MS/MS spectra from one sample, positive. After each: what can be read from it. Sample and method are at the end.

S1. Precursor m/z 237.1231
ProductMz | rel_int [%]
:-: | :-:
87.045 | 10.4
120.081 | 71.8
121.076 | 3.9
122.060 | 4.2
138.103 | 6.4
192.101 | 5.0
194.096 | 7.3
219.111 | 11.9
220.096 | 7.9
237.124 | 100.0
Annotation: Ion C12H17N2O3+, likely [M+H]+ of C12H16N2O3; structure open. Estimated probability 0.90. Retention time: 1.9 min.

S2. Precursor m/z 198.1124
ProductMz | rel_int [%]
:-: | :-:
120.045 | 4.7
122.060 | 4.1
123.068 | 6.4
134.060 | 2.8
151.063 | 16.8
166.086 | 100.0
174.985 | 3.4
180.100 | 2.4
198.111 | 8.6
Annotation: Ion C10H16NO3+, likely [M+H]+ of C10H15NO3; structure open. Estimated probability 0.98. Retention time: 1.9 min.

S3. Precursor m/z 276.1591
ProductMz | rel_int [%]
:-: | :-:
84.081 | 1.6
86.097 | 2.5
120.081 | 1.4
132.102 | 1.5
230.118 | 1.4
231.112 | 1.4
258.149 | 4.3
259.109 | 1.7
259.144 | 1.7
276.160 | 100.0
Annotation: Ion formula C16H22NO3+; adduct and structure open. Estimated probability 0.98. Retention time: 1.9 min.
Chance of each structure for C16H21NO3 [M+H]+: 0.07 2-[[(E)-hept-2-enoyl]amino]-3-phenylpropanoic acid, CCCCC=CC(=O)NC(Cc1ccccc1)C(=O)O; 0.06 Annotine, CC12CC34C5CCCN3CC=CC4(O)C1CC5OC2=O; 0.04 N-(cyclohexylcarbonyl)phenylalanine, O=C(NC(Cc1ccccc1)C(=O)O)C1CCCCC1; 0.83 not listed

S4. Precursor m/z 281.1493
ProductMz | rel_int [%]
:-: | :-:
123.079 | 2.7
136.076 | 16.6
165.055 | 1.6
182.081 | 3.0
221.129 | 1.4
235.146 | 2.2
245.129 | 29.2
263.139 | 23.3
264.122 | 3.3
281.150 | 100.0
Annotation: Ion formula C14H21N2O4+; adduct and structure open. Estimated probability 1.00. Retention time: 2.0 min.

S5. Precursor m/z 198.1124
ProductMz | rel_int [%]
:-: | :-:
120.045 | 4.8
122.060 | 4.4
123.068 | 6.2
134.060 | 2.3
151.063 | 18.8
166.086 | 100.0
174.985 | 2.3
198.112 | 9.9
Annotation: Ion formula C10H16NO3+; adduct and structure open. Estimated probability 1.00. Retention time: 2.0 min.

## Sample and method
Source given for the study: environmental samples
Mass spectrometer: Q Exactive
Preparation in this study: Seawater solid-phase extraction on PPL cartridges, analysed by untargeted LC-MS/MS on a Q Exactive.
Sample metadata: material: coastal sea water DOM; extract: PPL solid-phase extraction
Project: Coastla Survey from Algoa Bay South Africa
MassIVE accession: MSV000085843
